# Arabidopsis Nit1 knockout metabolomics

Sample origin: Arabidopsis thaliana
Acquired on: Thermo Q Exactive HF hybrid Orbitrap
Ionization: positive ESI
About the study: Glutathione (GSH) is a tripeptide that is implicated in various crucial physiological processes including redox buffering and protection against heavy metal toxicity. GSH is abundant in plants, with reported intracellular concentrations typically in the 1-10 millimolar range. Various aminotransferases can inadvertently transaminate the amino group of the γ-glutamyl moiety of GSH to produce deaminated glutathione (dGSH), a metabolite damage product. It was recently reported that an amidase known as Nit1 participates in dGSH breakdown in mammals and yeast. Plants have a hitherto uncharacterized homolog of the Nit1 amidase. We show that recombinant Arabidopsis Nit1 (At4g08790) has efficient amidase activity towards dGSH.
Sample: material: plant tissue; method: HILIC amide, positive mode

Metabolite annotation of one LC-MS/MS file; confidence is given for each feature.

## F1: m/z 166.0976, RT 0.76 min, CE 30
small, 0-15%: m/z 120.0807	125.0709 [C6H9N2O+ (C2H3N lost)]
large, 15-100%: m/z 124.0870 [C6H10N3+ (C2H2O lost)]	166.0981 [C8H12N3O+ precursor]
Identity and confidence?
Likely formula C8H11N3O ([M+H]+, ion C8H12N3O+).

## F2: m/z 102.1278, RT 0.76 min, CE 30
small, 0-15%: m/z 56.0498	58.0654 [C3H8N+ (C3H8 lost)]	60.0809	72.0809 [C4H10N+ (C2H6 lost)]
large, 15-100%: m/z 74.0965 [C4H12N+ (C2H4 lost)]	102.1278 [C6H16N+ precursor]
Which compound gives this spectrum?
Likely formula C6H15N ([M+H]+, ion C6H16N+). Likely class: Organonitrogen compounds.
Possible structures for C6H15N [M+H]+ (probability): Triethylamine, CCN(CC)CC 0.45 | other 0.55

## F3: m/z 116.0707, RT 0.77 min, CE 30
small, 0-15%: m/z 74.0399	90.9260	116.0711 [C5H10NO2+ precursor]
large, 15-100%: m/z 70.0651 [C4H8N+ (CH2O2 lost)]	74.0968
What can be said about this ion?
Likely formula C5H9NO2 ([M+H]+, ion C5H10NO2+). Likely class: Carboxylic acids and derivatives.
Possible structures for C5H9NO2 [M+H]+ (probability): Proline, O=C(O)C1CCCN1 0.36 | other 0.64

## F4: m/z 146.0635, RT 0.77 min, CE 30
small, 0-15%: m/z 75.0267 [C3H7S+ (C3H5NO lost)]	129.0361 [C6H9OS+ (NH3 lost)]
large, 15-100%: m/z 55.0545 [C4H7+ (C2H5NOS lost)]	61.0109 [C2H5S+ (C4H7NO lost)]	65.0053 [CH5OS+ (C5H7N lost)]	82.0652 [C5H8N+ (CH4OS lost)]	87.0264 [C4H7S+ (C2H5NO lost)]	98.0601 [C5H8NO+ (CH4S lost)]	101.0421 [C5H9S+ (CH3NO lost)]	121.9658	146.0633 [C6H12NOS+ precursor]
What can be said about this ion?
Ion formula C6H12NOS+; adduct and structure open.

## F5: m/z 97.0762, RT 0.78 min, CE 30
small, 0-15%: m/z 56.0499 [C3H6N+ (C2H3N lost)]	59.9941	69.0448 [C3H5N2+ (C2H4 lost)]	82.0524	90.9918
large, 15-100%: m/z 97.0762 [C5H9N2+ precursor]
What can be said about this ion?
Ion formula C5H9N2+; adduct and structure open.

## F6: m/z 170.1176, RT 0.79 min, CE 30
small, 0-15%: m/z 55.0182 [C3H3O+]	57.0702 [C4H9+]	69.0336 [C4H5O+]	69.0701 [C5H9+]	72.0444	81.0699 [C6H9+ (C3H7NO2 lost)]	83.0492	86.0600 [C4H8NO+ (C5H8O lost)]	100.0758 [C5H10NO+ (C4H6O lost)]	100.1122 [C6H14N+ (C3H2O2 lost)]	109.1014 [C8H13+ (CH3NO2 lost)]	111.0805	117.0698	152.1068 [C9H14NO+ (H2O lost)]
large, 15-100%: m/z 55.0546 [C4H7+]	67.0545 [C5H7+]	79.0543 [C6H7+ (C3H9NO2 lost)]	83.0856 [C6H11+ (C3H5NO2 lost)]	93.0699 [C7H9+ (C2H7NO2 lost)]	97.1012 [C7H13+ (C2H3NO2 lost)]	107.0855 [C8H11+ (CH5NO2 lost)]	124.1122 [C8H14N+ (CH2O2 lost)]	125.0962 [C8H13O+ (CH3NO lost)]	135.0804 [C9H11O+ (H2O + NH3 lost)]	142.1228 [C8H16NO+ (CO lost)]	153.0909 [C9H13O2+ (NH3 lost)]	170.1175 [C9H16NO2+ precursor]
Which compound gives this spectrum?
Ion formula C9H16NO2+; adduct and structure open.

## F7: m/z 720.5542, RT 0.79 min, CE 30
small, 0-15%: m/z 67.0544 [C5H7+]	69.0698	81.0700 [C6H9+]	83.0855 [C6H11+]	85.1011 [C6H13+]	95.0856 [C7H11+]	97.1012 [C7H13+]	109.1012 [C8H13+]	123.1166 [C9H15+]	253.2520	296.2956 [C19H38NO+]	327.2891
large, 15-100%: m/z 57.0701 [C4H9+]	71.0856 [C5H11+]	579.5347 [C37H71O4+]
What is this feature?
Level 3: PE 34:0 | C39H78NO8P | [M+H]+.

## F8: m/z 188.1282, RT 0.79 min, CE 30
small, 0-15%: m/z 55.0546 [C4H7+]	67.0544 [C5H7+]	79.0542 [C6H7+]	83.0856 [C6H11+]	124.1120 [C8H14N+ (CH2O2 + H2O lost)]	152.1068 [C9H14NO+ (2 H2O lost)]
large, 15-100%: m/z 97.1013 [C7H13+ (C2H5NO3 lost)]	107.0856 [C8H11+ (CH7NO3 lost)]	125.0962 [C8H13O+ (CH5NO2 lost)]	135.0804 [C9H11O+ (2 H2O + NH3 lost)]	142.1229 [C8H16NO+ (CH2O2 lost)]	153.0912 [C9H13O2+ (H2O + NH3 lost)]	170.1176 [C9H16NO2+ (H2O lost)]
Best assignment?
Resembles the [M+H]+ spectrum of Azelaic acid (O=C(O)CCCCCCCC(=O)O, m/z 189.1121); the precursor differs by +HN -O. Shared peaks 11, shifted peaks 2. That gives C9H17NO3 ([M+H]+). Probably O replaced by NH (such as acid to amide); the site is not known. The link is tentative.

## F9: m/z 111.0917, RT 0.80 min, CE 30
small, 0-15%: m/z 51.0183	58.9214	60.9118	70.0653 [C4H8N+ (C2H3N lost)]	83.0604 [C4H7N2+ (C2H4 lost)]	96.0682
large, 15-100%: m/z 111.0917 [C6H11N2+ precursor]
Which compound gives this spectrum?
Ion formula C6H11N2+; adduct and structure open.

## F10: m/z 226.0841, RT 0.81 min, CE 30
large, 15-100%: m/z 67.0548 [C5H7+]	81.0702 [C6H9+]	83.0855 [C6H11+]	107.0854 [C8H11+]	180.1749	181.1693
Identity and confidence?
Likely formula C9H17NO3 ([M+K]+, ion C9H17KNO3+). This ion alone may not settle the call.

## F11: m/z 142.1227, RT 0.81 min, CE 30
large, 15-100%: m/z 70.0655 [C4H8N+ (C4H8O lost)]	83.0856 [C6H11+ (C2H5NO lost)]	97.1015 [C7H13+ (CH3NO lost)]	115.9752	142.1229 [C8H16NO+ precursor]
Best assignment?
Ion formula C8H16NO+; adduct and structure open.

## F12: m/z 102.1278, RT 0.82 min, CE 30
small, 0-15%: m/z 56.0499	58.0654 [C3H8N+ (C3H8 lost)]	72.0810 [C4H10N+ (C2H6 lost)]
large, 15-100%: m/z 74.0965 [C4H12N+ (C2H4 lost)]	102.1278 [C6H16N+ precursor]
What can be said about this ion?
Likely formula C6H15N ([M+H]+, ion C6H16N+).
Possible structures for C6H15N [M+H]+ (probability): Triethylamine, CCN(CC)CC 0.45 | other 0.55
